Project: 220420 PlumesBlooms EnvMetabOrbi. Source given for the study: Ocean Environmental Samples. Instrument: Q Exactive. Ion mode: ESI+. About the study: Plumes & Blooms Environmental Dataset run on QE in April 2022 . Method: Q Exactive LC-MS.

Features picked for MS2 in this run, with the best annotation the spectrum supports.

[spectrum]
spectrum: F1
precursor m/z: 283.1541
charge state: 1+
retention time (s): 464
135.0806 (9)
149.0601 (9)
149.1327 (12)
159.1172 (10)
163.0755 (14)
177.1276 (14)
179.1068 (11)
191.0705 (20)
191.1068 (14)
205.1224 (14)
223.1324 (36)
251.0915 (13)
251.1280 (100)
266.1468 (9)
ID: C15H23O5+; most likely C15H22O5 as [M+H]+. No structure assigned.
Fragment ions: 135.0806 C9H11O+; 149.0601 C9H9O2+; 149.1327 C11H17+; 159.1172 C12H15+; 163.0755 C10H11O2+; 177.1276 C12H17O+; 179.1068 C11H15O2+; 191.1068 C12H15O2+; 205.1224 C13H17O2+; 223.1324 C13H19O3+; 251.1280 C14H19O4+

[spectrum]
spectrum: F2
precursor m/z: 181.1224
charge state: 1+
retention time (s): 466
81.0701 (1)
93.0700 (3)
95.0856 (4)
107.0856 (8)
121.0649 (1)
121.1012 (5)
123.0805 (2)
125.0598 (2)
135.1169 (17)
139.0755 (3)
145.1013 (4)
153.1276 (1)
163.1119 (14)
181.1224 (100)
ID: C11H16O2, seen as [M+H]+. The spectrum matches Dihydroactinidiolide, CC1(C)CCCC2(C)OC(=O)C=C12 (MSI level 2). Class: Organoheterocyclic compounds / Benzofurans.
Fragment ions: 81.0701 C6H9+; 93.0700 C7H9+; 95.0856 C7H11+; 107.0856 C8H11+; 121.1012 C9H13+; 123.0805 C8H11O+; 125.0598 C7H9O2+; 135.1169 C10H15+; 139.0755 C8H11O2+; 145.1013 C11H13+; 153.1276 C10H17O+; 163.1119 C11H15O+; 181.1224 C11H17O2+ precursor

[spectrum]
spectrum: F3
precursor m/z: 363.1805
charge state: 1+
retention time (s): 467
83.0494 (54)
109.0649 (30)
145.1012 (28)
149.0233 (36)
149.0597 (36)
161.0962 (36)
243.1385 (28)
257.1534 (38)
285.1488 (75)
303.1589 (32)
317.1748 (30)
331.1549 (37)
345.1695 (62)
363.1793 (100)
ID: The ion is C20H27O6+.
Fragment ions: 83.0494 C5H7O+; 109.0649 C7H9O+; 145.1012 C11H13+; 149.0233 C8H5O3+; 149.0597 C9H9O2+; 161.0962 C11H13O+; 243.1385 C16H19O2+; 257.1534 C17H21O2+; 285.1488 C18H21O3+; 303.1589 C18H23O4+; 317.1748 C19H25O4+; 331.1549 C19H23O5+; 345.1695 C20H25O5+; 363.1793 C20H27O6+ precursor

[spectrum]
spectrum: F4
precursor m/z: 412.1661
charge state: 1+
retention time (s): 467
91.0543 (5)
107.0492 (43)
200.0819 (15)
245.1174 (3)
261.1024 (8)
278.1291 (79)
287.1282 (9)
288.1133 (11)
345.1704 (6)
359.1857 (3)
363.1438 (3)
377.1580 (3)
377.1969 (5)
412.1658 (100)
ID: Level 3: C25H21N3O3 | [M+H]+ | Coelenteramide or isomer | OC(Cc1ccc(O)cc1)=Nc1ncc(-c2ccc(O)cc2)nc1Cc1ccccc1.
Fragment ions: 91.0543 C7H7+; 107.0492 C7H7O+; 200.0819 C11H10N3O+; 261.1024 C17H13N2O+; 278.1291 C17H16N3O+; 288.1133 C18H14N3O+; 412.1658 C25H22N3O3+ precursor

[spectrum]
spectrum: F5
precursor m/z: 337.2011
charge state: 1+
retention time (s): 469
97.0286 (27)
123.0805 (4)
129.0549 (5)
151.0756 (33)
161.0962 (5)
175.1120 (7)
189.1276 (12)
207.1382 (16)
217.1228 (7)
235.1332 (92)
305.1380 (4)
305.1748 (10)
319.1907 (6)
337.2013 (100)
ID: C19H29O5+; most likely C19H28O5 as [M+H]+. No structure assigned.
Fragment ions: 97.0286 C5H5O2+; 123.0805 C8H11O+; 129.0549 C6H9O3+; 151.0756 C9H11O2+; 161.0962 C11H13O+; 175.1120 C12H15O+; 189.1276 C13H17O+; 207.1382 C13H19O2+; 217.1228 C14H17O2+; 235.1332 C14H19O3+; 305.1748 C18H25O4+; 319.1907 C19H27O4+; 337.2013 C19H29O5+ precursor

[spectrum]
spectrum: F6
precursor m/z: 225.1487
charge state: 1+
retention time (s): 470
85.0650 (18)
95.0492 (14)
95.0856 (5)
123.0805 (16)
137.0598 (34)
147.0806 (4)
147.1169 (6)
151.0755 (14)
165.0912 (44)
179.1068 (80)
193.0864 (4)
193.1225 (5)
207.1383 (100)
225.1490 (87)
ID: C13H21O3+; most likely C13H20O3 as [M+H]+. No structure assigned.
Fragment ions: 85.0650 C5H9O+; 95.0492 C6H7O+; 95.0856 C7H11+; 123.0805 C8H11O+; 137.0598 C8H9O2+; 147.0806 C10H11O+; 147.1169 C11H15+; 151.0755 C9H11O2+; 165.0912 C10H13O2+; 179.1068 C11H15O2+; 193.1225 C12H17O2+; 207.1383 C13H19O2+; 225.1490 C13H21O3+ precursor

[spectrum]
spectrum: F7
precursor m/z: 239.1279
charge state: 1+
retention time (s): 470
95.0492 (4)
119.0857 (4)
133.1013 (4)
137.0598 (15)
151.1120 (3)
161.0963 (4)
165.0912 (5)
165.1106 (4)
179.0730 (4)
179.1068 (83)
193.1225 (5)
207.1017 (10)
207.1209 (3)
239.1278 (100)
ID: C13H19O4+; most likely C13H18O4 as [M+H]+. No structure assigned.
Fragment ions: 95.0492 C6H7O+; 119.0857 C9H11+; 133.1013 C10H13+; 137.0598 C8H9O2+; 151.1120 C10H15O+; 161.0963 C11H13O+; 165.0912 C10H13O2+; 179.1068 C11H15O2+; 193.1225 C12H17O2+; 207.1017 C12H15O3+; 239.1278 C13H19O4+ precursor

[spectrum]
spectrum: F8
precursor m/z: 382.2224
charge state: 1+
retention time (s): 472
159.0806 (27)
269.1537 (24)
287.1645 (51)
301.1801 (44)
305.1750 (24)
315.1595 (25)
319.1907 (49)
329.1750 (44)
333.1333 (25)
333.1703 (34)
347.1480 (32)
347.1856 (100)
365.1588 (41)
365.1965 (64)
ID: C20H32NO6+; most likely C20H28O6 as [M+NH4]+. No structure assigned.
Fragment ions: 159.0806 C11H11O+; 269.1537 C18H21O2+; 287.1645 C18H23O3+; 301.1801 C19H25O3+; 305.1750 C18H25O4+; 315.1595 C19H23O4+; 319.1907 C19H27O4+; 329.1750 C20H25O4+; 333.1703 C19H25O5+; 347.1856 C20H27O5+; 365.1965 C20H29O6+

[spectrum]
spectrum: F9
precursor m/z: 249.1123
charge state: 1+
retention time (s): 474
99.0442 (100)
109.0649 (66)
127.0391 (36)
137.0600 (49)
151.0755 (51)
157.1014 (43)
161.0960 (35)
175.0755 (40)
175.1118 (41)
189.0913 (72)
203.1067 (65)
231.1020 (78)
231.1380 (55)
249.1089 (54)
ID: No confident match or formula.

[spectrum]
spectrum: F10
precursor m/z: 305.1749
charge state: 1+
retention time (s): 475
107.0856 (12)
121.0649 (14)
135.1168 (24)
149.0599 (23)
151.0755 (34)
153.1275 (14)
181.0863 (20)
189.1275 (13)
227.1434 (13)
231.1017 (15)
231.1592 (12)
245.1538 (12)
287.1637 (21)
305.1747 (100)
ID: The ion is C18H25O4+.
Fragment ions: 107.0856 C8H11+; 121.0649 C8H9O+; 135.1168 C10H15+; 149.0599 C9H9O2+; 151.0755 C9H11O2+; 153.1275 C10H17O+; 181.0863 C10H13O3+; 189.1275 C13H17O+; 227.1434 C16H19O+; 231.1017 C14H15O3+; 245.1538 C16H21O2+; 287.1637 C18H23O3+; 305.1747 C18H25O4+ precursor

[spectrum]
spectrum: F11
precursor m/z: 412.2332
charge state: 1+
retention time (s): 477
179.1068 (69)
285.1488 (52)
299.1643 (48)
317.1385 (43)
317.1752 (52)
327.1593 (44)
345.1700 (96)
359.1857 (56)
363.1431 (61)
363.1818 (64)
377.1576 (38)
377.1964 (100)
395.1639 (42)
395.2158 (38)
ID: C21H34NO7+; most likely C21H30O7 as [M+NH4]+. No structure assigned.
Fragment ions: 179.1068 C11H15O2+; 285.1488 C18H21O3+; 299.1643 C19H23O3+; 317.1385 C18H21O5+; 317.1752 C19H25O4+; 327.1593 C20H23O4+; 345.1700 C20H25O5+; 359.1857 C21H27O5+; 377.1964 C21H29O6+

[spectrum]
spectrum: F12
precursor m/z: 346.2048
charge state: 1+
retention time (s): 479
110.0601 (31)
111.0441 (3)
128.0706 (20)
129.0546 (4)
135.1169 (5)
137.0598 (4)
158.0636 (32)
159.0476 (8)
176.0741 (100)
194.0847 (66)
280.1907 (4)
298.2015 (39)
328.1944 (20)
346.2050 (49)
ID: Tentative composition C17H32NO4S+.
Fragment ions: 110.0601 C6H8NO+; 128.0706 C6H10NO2+; 135.1169 C10H15+; 158.0636 C7H12NOS+; 159.0476 C7H11O2S+; 176.0741 C7H14NO2S+; 194.0847 C7H16NO3S+; 298.2015 C16H28NO4+; 328.1944 C17H30NO3S+; 346.2050 C17H32NO4S+ precursor

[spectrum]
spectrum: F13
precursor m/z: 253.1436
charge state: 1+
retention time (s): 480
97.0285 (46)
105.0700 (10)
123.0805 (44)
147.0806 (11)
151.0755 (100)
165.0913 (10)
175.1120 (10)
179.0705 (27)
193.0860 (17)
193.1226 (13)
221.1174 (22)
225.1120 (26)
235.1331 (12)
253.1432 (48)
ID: C14H21O4+; most likely C14H20O4 as [M+H]+. No structure assigned.
Fragment ions: 97.0285 C5H5O2+; 105.0700 C8H9+; 123.0805 C8H11O+; 147.0806 C10H11O+; 151.0755 C9H11O2+; 165.0913 C10H13O2+; 175.1120 C12H15O+; 179.0705 C10H11O3+; 193.0860 C11H13O3+; 193.1226 C12H17O2+; 221.1174 C13H17O3+; 225.1120 C12H17O4+; 235.1331 C14H19O3+; 253.1432 C14H21O4+ precursor

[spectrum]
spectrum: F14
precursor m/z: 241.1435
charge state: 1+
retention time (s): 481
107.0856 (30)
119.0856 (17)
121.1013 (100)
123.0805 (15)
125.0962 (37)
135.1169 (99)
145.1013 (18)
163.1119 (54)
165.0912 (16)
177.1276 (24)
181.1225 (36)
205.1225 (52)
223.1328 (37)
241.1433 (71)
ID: C13H21O4+; most likely C13H20O4 as [M+H]+. No structure assigned.
Fragment ions: 107.0856 C8H11+; 119.0856 C9H11+; 121.1013 C9H13+; 123.0805 C8H11O+; 125.0962 C8H13O+; 135.1169 C10H15+; 145.1013 C11H13+; 163.1119 C11H15O+; 165.0912 C10H13O2+; 177.1276 C12H17O+; 181.1225 C11H17O2+; 205.1225 C13H17O2+; 223.1328 C13H19O3+; 241.1433 C13H21O4+ precursor

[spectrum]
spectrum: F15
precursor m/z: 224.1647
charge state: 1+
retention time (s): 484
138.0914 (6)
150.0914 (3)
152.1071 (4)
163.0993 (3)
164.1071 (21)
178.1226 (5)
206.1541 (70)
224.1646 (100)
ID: C13H22NO2+; most likely C13H21NO2 as [M+H]+. No structure assigned.
Fragment ions: 138.0914 C8H12NO+; 152.1071 C9H14NO+; 164.1071 C10H14NO+; 178.1226 C11H16NO+; 206.1541 C13H20NO+; 224.1646 C13H22NO2+ precursor

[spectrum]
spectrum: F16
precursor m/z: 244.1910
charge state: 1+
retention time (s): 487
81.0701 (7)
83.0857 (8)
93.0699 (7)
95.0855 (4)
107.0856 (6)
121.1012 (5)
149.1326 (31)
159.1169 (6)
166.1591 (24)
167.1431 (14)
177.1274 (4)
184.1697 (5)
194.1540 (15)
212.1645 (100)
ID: C13H26NO3+; most likely C13H25NO3 as [M+H]+. No structure assigned. Likely class: Fatty Acyls.
Fragment ions: 81.0701 C6H9+; 83.0857 C6H11+; 93.0699 C7H9+; 107.0856 C8H11+; 121.1012 C9H13+; 149.1326 C11H17+; 159.1169 C12H15+; 166.1591 C11H20N+; 167.1431 C11H19O+; 177.1274 C12H17O+; 184.1697 C11H22NO+; 194.1540 C12H20NO+; 212.1645 C12H22NO2+

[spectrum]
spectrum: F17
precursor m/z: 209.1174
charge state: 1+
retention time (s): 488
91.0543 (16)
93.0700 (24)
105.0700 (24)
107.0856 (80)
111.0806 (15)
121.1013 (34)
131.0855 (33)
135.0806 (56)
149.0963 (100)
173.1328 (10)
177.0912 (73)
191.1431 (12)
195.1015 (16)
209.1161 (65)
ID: The ion is C12H17O3+.
Fragment ions: 91.0543 C7H7+; 93.0700 C7H9+; 105.0700 C8H9+; 107.0856 C8H11+; 111.0806 C7H11O+; 121.1013 C9H13+; 131.0855 C10H11+; 135.0806 C9H11O+; 149.0963 C10H13O+; 177.0912 C11H13O2+; 195.1015 C11H15O3+; 209.1161 C12H17O3+ precursor

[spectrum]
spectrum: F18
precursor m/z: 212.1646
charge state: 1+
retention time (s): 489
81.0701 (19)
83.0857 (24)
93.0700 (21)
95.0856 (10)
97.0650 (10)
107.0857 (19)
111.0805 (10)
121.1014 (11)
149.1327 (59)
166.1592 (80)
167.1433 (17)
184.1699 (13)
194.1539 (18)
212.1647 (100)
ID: The ion is C12H22NO2+.
Fragment ions: 81.0701 C6H9+; 83.0857 C6H11+; 93.0700 C7H9+; 95.0856 C7H11+; 97.0650 C6H9O+; 107.0857 C8H11+; 111.0805 C7H11O+; 121.1014 C9H13+; 149.1327 C11H17+; 166.1592 C11H20N+; 167.1433 C11H19O+; 184.1699 C11H22NO+; 194.1539 C12H20NO+; 212.1647 C12H22NO2+ precursor

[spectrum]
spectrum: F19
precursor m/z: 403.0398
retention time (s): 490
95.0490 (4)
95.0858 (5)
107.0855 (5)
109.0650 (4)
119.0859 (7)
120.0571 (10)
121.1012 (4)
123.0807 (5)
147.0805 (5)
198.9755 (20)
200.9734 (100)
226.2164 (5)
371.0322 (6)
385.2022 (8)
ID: No annotation.

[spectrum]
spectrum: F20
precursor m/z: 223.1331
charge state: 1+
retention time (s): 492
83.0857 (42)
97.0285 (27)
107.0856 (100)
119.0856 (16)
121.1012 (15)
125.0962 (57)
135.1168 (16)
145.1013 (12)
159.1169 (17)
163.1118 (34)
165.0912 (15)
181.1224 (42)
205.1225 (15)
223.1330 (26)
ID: The ion is C13H19O3+.
Fragment ions: 83.0857 C6H11+; 97.0285 C5H5O2+; 107.0856 C8H11+; 119.0856 C9H11+; 121.1012 C9H13+; 125.0962 C8H13O+; 135.1168 C10H15+; 145.1013 C11H13+; 159.1169 C12H15+; 163.1118 C11H15O+; 165.0912 C10H13O2+; 181.1224 C11H17O2+; 205.1225 C13H17O2+; 223.1330 C13H19O3+ precursor
